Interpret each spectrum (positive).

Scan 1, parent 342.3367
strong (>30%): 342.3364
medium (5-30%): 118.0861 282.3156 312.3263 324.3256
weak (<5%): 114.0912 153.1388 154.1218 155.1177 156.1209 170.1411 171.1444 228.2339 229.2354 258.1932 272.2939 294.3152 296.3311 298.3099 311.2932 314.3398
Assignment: Best ion formula, uncertain: C21H44NO2+. Retention 31.6 min.
Fragment ions: 114.0912 = C6H12NO+ | 118.0861 = C5H12NO2+ | 154.1218 = C9H16NO+ | 272.2939 = C17H38NO+ (loss of C4H6O) | 282.3156 = C19H40N+ (loss of C2H4O2) | 294.3152 = C20H40N+ (loss of CH4O2) | 296.3311 = C20H42N+ (loss of CH2O2) | 298.3099 = C19H40NO+ (loss of C2H4O) | 311.2932 = C20H39O2+ (loss of CH5N) | 312.3263 = C20H42NO+ (loss of CH2O) | 314.3398 = C20H44NO+ (loss of CO) | 324.3256 = C21H42NO+ (loss of H2O) | 342.3364 = C21H44NO2+ precursor

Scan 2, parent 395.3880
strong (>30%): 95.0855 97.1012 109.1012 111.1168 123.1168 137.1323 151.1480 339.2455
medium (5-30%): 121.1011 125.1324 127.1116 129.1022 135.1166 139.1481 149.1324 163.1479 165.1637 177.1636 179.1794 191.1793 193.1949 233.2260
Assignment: C26H51O2+ fits the precursor and fragments; [M+H]+ of C26H50O2. Structure not assigned. Retention 31.9 min.
Fragment ions: 95.0855 = C7H11+ | 97.1012 = C7H13+ | 109.1012 = C8H13+ | 111.1168 = C8H15+ | 121.1011 = C9H13+ | 123.1168 = C9H15+ | 125.1324 = C9H17+ | 127.1116 = C8H15O+ | 135.1166 = C10H15+ | 137.1323 = C10H17+ | 139.1481 = C10H19+ | 149.1324 = C11H17+ | 151.1480 = C11H19+ | 163.1479 = C12H19+ | 165.1637 = C12H21+ | 177.1636 = C13H21+ | 179.1794 = C13H23+ | 191.1793 = C14H23+ | 193.1949 = C14H25+

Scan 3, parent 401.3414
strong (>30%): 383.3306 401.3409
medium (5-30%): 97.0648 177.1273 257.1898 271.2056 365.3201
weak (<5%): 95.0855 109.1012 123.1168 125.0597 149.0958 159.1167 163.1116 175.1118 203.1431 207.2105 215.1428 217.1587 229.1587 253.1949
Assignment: Level 3: C27H44O2 | [M+H]+ | 7-alpha-hydroxy-4-cholesten-3-one or isomer | CC(C)CCCC(C)C1CCC2C3C(O)CC4=CC(=O)CCC4(C)C3CCC12C Alternative with the same formula: 7alpha-Hydroxy-4-cholesten-3-one (CC(C)CCCC(C)C1CCC2C3C(O)C=C4CC(=O)CCC4(C)C3CCC12C). Retention 32.4 min.
Fragment ions: 95.0855 = C7H11+ | 97.0648 = C6H9O+ | 109.1012 = C8H13+ | 123.1168 = C9H15+ | 125.0597 = C7H9O2+ | 149.0958 = C10H13O+ | 163.1116 = C11H15O+ | 175.1118 = C12H15O+ | 177.1273 = C12H17O+ | 203.1431 = C14H19O+ | 207.2105 = C15H27+ | 217.1587 = C15H21O+ | 229.1587 = C16H21O+ | 257.1898 = C18H25O+ | 271.2056 = C19H27O+ | 365.3201 = C27H41+ (loss of 2 H2O) | 383.3306 = C27H43O+ (loss of H2O) | 401.3409 = C27H45O2+ precursor

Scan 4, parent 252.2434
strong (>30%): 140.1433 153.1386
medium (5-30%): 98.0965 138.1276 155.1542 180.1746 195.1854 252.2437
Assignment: C15H30N3+; most likely C15H29N3 as [M+H]+. No structure assigned. Retention 32.5 min.
Fragment ions: 98.0965 = C6H12N+ | 138.1276 = C9H16N+ | 140.1433 = C9H18N+ | 153.1386 = C9H17N2+ (loss of C6H13N) | 155.1542 = C9H19N2+ (loss of C6H11N) | 180.1746 = C12H22N+ (loss of C3H8N2) | 195.1854 = C12H23N2+ (loss of C3H7N) | 252.2437 = C15H30N3+ precursor

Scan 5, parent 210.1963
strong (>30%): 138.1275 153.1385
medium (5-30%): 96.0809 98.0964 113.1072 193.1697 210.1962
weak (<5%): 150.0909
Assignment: C12H24N3+; most likely C12H23N3 as [M+H]+. No structure assigned. Retention 32.6 min.
Fragment ions: 96.0809 = C6H10N+ | 98.0964 = C6H12N+ | 113.1072 = C6H13N2+ (loss of C6H11N) | 138.1275 = C9H16N+ (loss of C3H8N2) | 153.1385 = C9H17N2+ (loss of C3H7N) | 193.1697 = C12H21N2+ (loss of NH3) | 210.1962 = C12H24N3+ precursor

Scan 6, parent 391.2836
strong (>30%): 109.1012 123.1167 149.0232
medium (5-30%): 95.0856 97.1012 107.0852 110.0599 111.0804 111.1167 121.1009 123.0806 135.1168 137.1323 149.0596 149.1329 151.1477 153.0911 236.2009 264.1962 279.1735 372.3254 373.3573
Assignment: C24H39O4+; most likely C24H38O4 as [M+H]+. No structure assigned. Retention 32.7 min.
Fragment ions: 95.0856 = C7H11+ | 97.1012 = C7H13+ | 107.0852 = C8H11+ | 109.1012 = C8H13+ | 111.0804 = C7H11O+ | 111.1167 = C8H15+ | 121.1009 = C9H13+ | 123.0806 = C8H11O+ | 123.1167 = C9H15+ | 135.1168 = C10H15+ | 137.1323 = C10H17+ | 149.0232 = C8H5O3+ | 149.0596 = C9H9O2+ | 149.1329 = C11H17+ | 151.1477 = C11H19+ | 153.0911 = C9H13O2+

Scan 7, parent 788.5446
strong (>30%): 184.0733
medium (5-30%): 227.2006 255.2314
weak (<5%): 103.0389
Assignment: C42H79NO10P+; most likely C42H78NO10P as [M+H]+. No structure assigned. Class: Glycerophospholipids. Retention 32.7 min.
Fragment ions: 103.0389 = C4H7O3+ | 184.0733 = C5H15NO4P+ | 227.2006 = C14H27O2+ | 255.2314 = C16H31O2+

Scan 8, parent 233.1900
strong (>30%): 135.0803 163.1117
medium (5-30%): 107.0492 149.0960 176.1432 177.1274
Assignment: Ion formula C16H25O+; adduct and structure open. Retention 32.8 min.
Fragment ions: 107.0492 = C7H7O+ | 135.0803 = C9H11O+ (loss of C7H14) | 149.0960 = C10H13O+ (loss of C6H12) | 163.1117 = C11H15O+ (loss of C5H10) | 177.1274 = C12H17O+ (loss of C4H8)
Possible structures for C16H24O [M+H]+ (probability): 6% 6-ethoxy-1,1,4,4-tetramethyl-2,3-dihydronaphthalene, CCOc1ccc2c(c1)C(C)(C)CCC2(C)C | 5% 3-ethyl-5,5,8,8-tetramethyl-6,7-dihydronaphthalen-2-ol, CCc1cc2c(cc1O)C(C)(C)CCC2(C)C | 89% none of these

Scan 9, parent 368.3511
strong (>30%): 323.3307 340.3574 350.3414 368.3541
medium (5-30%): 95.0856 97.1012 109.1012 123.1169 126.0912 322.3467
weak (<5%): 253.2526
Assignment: C23H46NO2+; most likely C23H45NO2 as [M+H]+. No structure assigned. Retention 33.0 min.
Fragment ions: 95.0856 = C7H11+ | 97.1012 = C7H13+ | 109.1012 = C8H13+ | 123.1169 = C9H15+ | 126.0912 = C7H12NO+ | 253.2526 = C17H33O+ | 322.3467 = C22H44N+ (loss of CH2O2) | 323.3307 = C22H43O+ (loss of CH3NO) | 340.3574 = C22H46NO+ (loss of CO) | 350.3414 = C23H44NO+ (loss of H2O) | 368.3541 = C23H46NO2+ precursor

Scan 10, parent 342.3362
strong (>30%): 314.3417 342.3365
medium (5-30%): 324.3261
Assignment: C21H44NO2+; most likely C21H43NO2 as [M+H]+. No structure assigned. Retention 33.3 min.
Fragment ions: 314.3417 = C20H44NO+ (loss of CO) | 324.3261 = C21H42NO+ (loss of H2O) | 342.3365 = C21H44NO2+ precursor

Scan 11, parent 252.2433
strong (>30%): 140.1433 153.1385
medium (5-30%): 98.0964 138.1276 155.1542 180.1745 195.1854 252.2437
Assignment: C15H30N3+; most likely C15H29N3 as [M+H]+. No structure assigned. Retention 33.6 min.
Fragment ions: 98.0964 = C6H12N+ | 138.1276 = C9H16N+ | 140.1433 = C9H18N+ | 153.1385 = C9H17N2+ (loss of C6H13N) | 155.1542 = C9H19N2+ (loss of C6H11N) | 180.1745 = C12H22N+ (loss of C3H8N2) | 195.1854 = C12H23N2+ (loss of C3H7N) | 252.2437 = C15H30N3+ precursor

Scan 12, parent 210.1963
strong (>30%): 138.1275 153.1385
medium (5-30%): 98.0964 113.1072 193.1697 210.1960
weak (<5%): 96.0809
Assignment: C12H24N3+; most likely C12H23N3 as [M+H]+. No structure assigned. Retention 33.7 min.
Fragment ions: 96.0809 = C6H10N+ | 98.0964 = C6H12N+ | 113.1072 = C6H13N2+ (loss of C6H11N) | 138.1275 = C9H16N+ (loss of C3H8N2) | 153.1385 = C9H17N2+ (loss of C3H7N) | 193.1697 = C12H21N2+ (loss of NH3) | 210.1960 = C12H24N3+ precursor

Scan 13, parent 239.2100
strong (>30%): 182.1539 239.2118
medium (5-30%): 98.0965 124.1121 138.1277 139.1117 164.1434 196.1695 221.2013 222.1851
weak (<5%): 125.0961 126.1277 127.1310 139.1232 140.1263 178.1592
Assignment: Ion formula C14H27N2O+; adduct and structure open. Retention 33.7 min.
Fragment ions: 98.0965 = C6H12N+ | 124.1121 = C8H14N+ | 125.0961 = C8H13O+ | 126.1277 = C8H16N+ | 138.1277 = C9H16N+ | 139.1117 = C9H15O+ | 139.1232 = C8H15N2+ | 164.1434 = C11H18N+ (loss of C3H9NO) | 178.1592 = C12H20N+ (loss of C2H7NO) | 182.1539 = C11H20NO+ (loss of C3H7N) | 196.1695 = C12H22NO+ (loss of C2H5N) | 221.2013 = C14H25N2+ (loss of H2O) | 222.1851 = C14H24NO+ (loss of NH3) | 239.2118 = C14H27N2O+ precursor

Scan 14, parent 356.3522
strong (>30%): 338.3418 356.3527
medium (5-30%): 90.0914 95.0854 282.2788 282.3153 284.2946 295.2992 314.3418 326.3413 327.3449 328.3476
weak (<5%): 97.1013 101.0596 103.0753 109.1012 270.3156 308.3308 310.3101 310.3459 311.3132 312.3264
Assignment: C22H46NO2+; most likely C22H45NO2 as [M+H]+. No structure assigned. Retention 33.9 min.
Fragment ions: 90.0914 = C4H12NO+ | 95.0854 = C7H11+ | 97.1013 = C7H13+ | 101.0596 = C5H9O2+ | 103.0753 = C5H11O2+ | 109.1012 = C8H13+ | 270.3156 = C18H40N+ (loss of C4H6O2) | 282.2788 = C18H36NO+ (loss of C4H10O) | 282.3153 = C19H40N+ (loss of C3H6O2) | 284.2946 = C18H38NO+ (loss of C4H8O) | 295.2992 = C20H39O+ (loss of C2H7NO) | 308.3308 = C21H42N+ (loss of CH4O2) | 310.3101 = C20H40NO+ (loss of C2H6O) | 310.3459 = C21H44N+ (loss of CH2O2) | 312.3264 = C20H42NO+ (loss of C2H4O) | 314.3418 = C20H44NO+ (loss of C2H2O) | 326.3413 = C21H44NO+ (loss of CH2O) | 338.3418 = C22H44NO+ (loss of H2O) | 356.3527 = C22H46NO2+ precursor

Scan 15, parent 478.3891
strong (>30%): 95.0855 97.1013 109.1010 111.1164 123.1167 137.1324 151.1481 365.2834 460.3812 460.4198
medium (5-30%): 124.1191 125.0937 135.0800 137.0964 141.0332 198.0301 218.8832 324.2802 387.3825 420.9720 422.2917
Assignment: Best ion formula, uncertain: C29H52NO4+. Retention 33.9 min.
Fragment ions: 95.0855 = C7H11+ | 97.1013 = C7H13+ | 109.1010 = C8H13+ | 111.1164 = C8H15+ | 123.1167 = C9H15+ | 135.0800 = C9H11O+ | 137.0964 = C9H13O+ | 137.1324 = C10H17+ | 151.1481 = C11H19+ | 365.2834 = C26H37O+ | 460.3812 = C29H50NO3+ (loss of H2O)

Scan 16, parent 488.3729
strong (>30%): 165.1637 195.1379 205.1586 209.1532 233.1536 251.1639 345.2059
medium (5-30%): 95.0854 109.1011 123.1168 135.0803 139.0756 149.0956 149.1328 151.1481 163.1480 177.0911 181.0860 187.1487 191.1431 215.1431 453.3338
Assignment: Ion formula C30H50NO4+; adduct and structure open. Retention 34.0 min.
Fragment ions: 95.0854 = C7H11+ | 109.1011 = C8H13+ | 123.1168 = C9H15+ | 135.0803 = C9H11O+ | 139.0756 = C8H11O2+ | 149.0956 = C10H13O+ | 149.1328 = C11H17+ | 151.1481 = C11H19+ | 163.1480 = C12H19+ | 165.1637 = C12H21+ | 177.0911 = C11H13O2+ | 181.0860 = C10H13O3+ | 187.1487 = C14H19+ | 191.1431 = C13H19O+ | 195.1379 = C12H19O2+ | 205.1586 = C14H21O+ | 209.1532 = C13H21O2+ | 215.1431 = C15H19O+ | 233.1536 = C15H21O2+ | 251.1639 = C15H23O3+ | 345.2059 = C21H29O4+ | 453.3338 = C30H45O3+ (loss of H2O + NH3)

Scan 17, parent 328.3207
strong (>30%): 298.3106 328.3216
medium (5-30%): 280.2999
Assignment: C20H42NO2+; most likely C20H41NO2 as [M+H]+. No structure assigned. Retention 34.0 min.
Fragment ions: 280.2999 = C19H38N+ (loss of CH4O2) | 298.3106 = C19H40NO+ (loss of CH2O) | 328.3216 = C20H42NO2+ precursor
Possible structures for C20H41NO2 [M+H]+ (probability): 24% NAE 18:0, CCCCCCCCCCCCCCCCCC(=O)NCCO | 3% N,N-Dimethylsphingosine, CCCCCCCCCCCCCC=CC(O)C(CO)N(C)C | 73% none of these

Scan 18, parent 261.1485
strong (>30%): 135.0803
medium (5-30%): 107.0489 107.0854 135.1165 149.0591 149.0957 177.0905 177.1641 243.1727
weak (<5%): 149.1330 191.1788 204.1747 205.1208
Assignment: Ion formula C16H21O3+; adduct and structure open. Retention 34.2 min.
Fragment ions: 107.0489 = C7H7O+ | 107.0854 = C8H11+ | 135.0803 = C9H11O+ | 135.1165 = C10H15+ | 149.0591 = C9H9O2+ | 149.0957 = C10H13O+ | 149.1330 = C11H17+ | 177.0905 = C11H13O2+ (loss of C5H8O) | 177.1641 = C13H21+ (loss of C3O3) | 205.1208 = C13H17O2+ (loss of C3H4O)

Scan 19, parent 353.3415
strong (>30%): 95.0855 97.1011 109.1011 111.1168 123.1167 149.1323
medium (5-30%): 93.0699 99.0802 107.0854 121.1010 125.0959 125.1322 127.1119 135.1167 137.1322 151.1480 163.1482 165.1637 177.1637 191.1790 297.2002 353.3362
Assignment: C23H45O2+; most likely C23H44O2 as [M+H]+. No structure assigned. Retention 34.2 min.
Fragment ions: 93.0699 = C7H9+ | 95.0855 = C7H11+ | 97.1011 = C7H13+ | 99.0802 = C6H11O+ | 107.0854 = C8H11+ | 109.1011 = C8H13+ | 111.1168 = C8H15+ | 121.1010 = C9H13+ | 123.1167 = C9H15+ | 125.0959 = C8H13O+ | 125.1322 = C9H17+ | 127.1119 = C8H15O+ | 135.1167 = C10H15+ | 137.1322 = C10H17+ | 149.1323 = C11H17+ | 151.1480 = C11H19+ | 163.1482 = C12H19+ | 165.1637 = C12H21+ | 177.1637 = C13H21+ | 191.1790 = C14H23+

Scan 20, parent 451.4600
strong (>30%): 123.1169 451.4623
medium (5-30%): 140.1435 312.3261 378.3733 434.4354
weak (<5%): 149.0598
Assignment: C29H59N2O+; most likely C29H58N2O as [M+H]+. No structure assigned. Retention 34.3 min.
Fragment ions: 123.1169 = C9H15+ | 140.1435 = C9H18N+ | 312.3261 = C20H42NO+ | 378.3733 = C25H48NO+ (loss of C4H11N) | 434.4354 = C29H56NO+ (loss of NH3) | 451.4623 = C29H59N2O+ precursor
Possible structures for C29H58N2O [M+H]+ (probability): 19% CCCCCCCCCCCCCCCCCCCC(=O)NC1CC(C)(C)NC(C)(C)C1 (in silico) | 81% none of these

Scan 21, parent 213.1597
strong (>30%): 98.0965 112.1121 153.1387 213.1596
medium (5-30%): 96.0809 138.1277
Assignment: C11H21N2O2+; most likely C11H20N2O2 as [M+H]+. No structure assigned. Retention 34.4 min.
Fragment ions: 96.0809 = C6H10N+ | 98.0965 = C6H12N+ | 112.1121 = C7H14N+ | 138.1277 = C9H16N+ (loss of C2H5NO2) | 153.1387 = C9H17N2+ (loss of C2H4O2) | 213.1596 = C11H21N2O2+ precursor

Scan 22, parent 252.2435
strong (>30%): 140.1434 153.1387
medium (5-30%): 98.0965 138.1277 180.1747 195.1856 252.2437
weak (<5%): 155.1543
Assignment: C15H30N3+; most likely C15H29N3 as [M+H]+. No structure assigned. Retention 34.6 min.
Fragment ions: 98.0965 = C6H12N+ | 138.1277 = C9H16N+ | 140.1434 = C9H18N+ | 153.1387 = C9H17N2+ (loss of C6H13N) | 155.1543 = C9H19N2+ (loss of C6H11N) | 180.1747 = C12H22N+ (loss of C3H8N2) | 195.1856 = C12H23N2+ (loss of C3H7N) | 252.2437 = C15H30N3+ precursor

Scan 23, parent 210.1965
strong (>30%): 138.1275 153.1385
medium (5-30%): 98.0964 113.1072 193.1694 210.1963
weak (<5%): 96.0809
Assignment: C12H24N3+; most likely C12H23N3 as [M+H]+. No structure assigned. Retention 34.8 min.
Fragment ions: 96.0809 = C6H10N+ | 98.0964 = C6H12N+ | 113.1072 = C6H13N2+ (loss of C6H11N) | 138.1275 = C9H16N+ (loss of C3H8N2) | 153.1385 = C9H17N2+ (loss of C3H7N) | 193.1694 = C12H21N2+ (loss of NH3) | 210.1963 = C12H24N3+ precursor

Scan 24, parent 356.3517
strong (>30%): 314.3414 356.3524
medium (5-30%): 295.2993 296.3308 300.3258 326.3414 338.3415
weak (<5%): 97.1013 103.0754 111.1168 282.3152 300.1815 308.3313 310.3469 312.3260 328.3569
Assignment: C22H46NO2+; most likely C22H45NO2 as [M+H]+. No structure assigned. Retention 34.9 min.
Fragment ions: 97.1013 = C7H13+ | 103.0754 = C5H11O2+ | 111.1168 = C8H15+ | 282.3152 = C19H40N+ (loss of C3H6O2) | 295.2993 = C20H39O+ (loss of C2H7NO) | 296.3308 = C20H42N+ (loss of C2H4O2) | 300.3258 = C19H42NO+ (loss of C3H4O) | 308.3313 = C21H42N+ (loss of CH4O2) | 310.3469 = C21H44N+ (loss of CH2O2) | 312.3260 = C20H42NO+ (loss of C2H4O) | 314.3414 = C20H44NO+ (loss of C2H2O) | 326.3414 = C21H44NO+ (loss of CH2O) | 328.3569 = C21H46NO+ (loss of CO) | 338.3415 = C22H44NO+ (loss of H2O) | 356.3524 = C22H46NO2+ precursor

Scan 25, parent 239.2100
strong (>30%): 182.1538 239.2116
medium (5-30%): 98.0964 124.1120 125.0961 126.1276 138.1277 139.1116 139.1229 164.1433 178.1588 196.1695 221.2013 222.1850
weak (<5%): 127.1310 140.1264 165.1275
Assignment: Ion formula C14H27N2O+; adduct and structure open. Retention 34.9 min.
Fragment ions: 98.0964 = C6H12N+ | 124.1120 = C8H14N+ | 125.0961 = C8H13O+ | 126.1276 = C8H16N+ | 138.1277 = C9H16N+ | 139.1116 = C9H15O+ | 139.1229 = C8H15N2+ | 164.1433 = C11H18N+ (loss of C3H9NO) | 165.1275 = C11H17O+ (loss of C3H10N2) | 178.1588 = C12H20N+ (loss of C2H7NO) | 182.1538 = C11H20NO+ (loss of C3H7N) | 196.1695 = C12H22NO+ (loss of C2H5N) | 221.2013 = C14H25N2+ (loss of H2O) | 222.1850 = C14H24NO+ (loss of NH3) | 239.2116 = C14H27N2O+ precursor

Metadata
Organism: Homo sapiens
Acquired on: LTQ Orbitrap Velos
Time: 0 h
Method: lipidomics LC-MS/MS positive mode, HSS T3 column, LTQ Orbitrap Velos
Treatment: mock infection
Material: primary human airway epithelial cells
Dataset: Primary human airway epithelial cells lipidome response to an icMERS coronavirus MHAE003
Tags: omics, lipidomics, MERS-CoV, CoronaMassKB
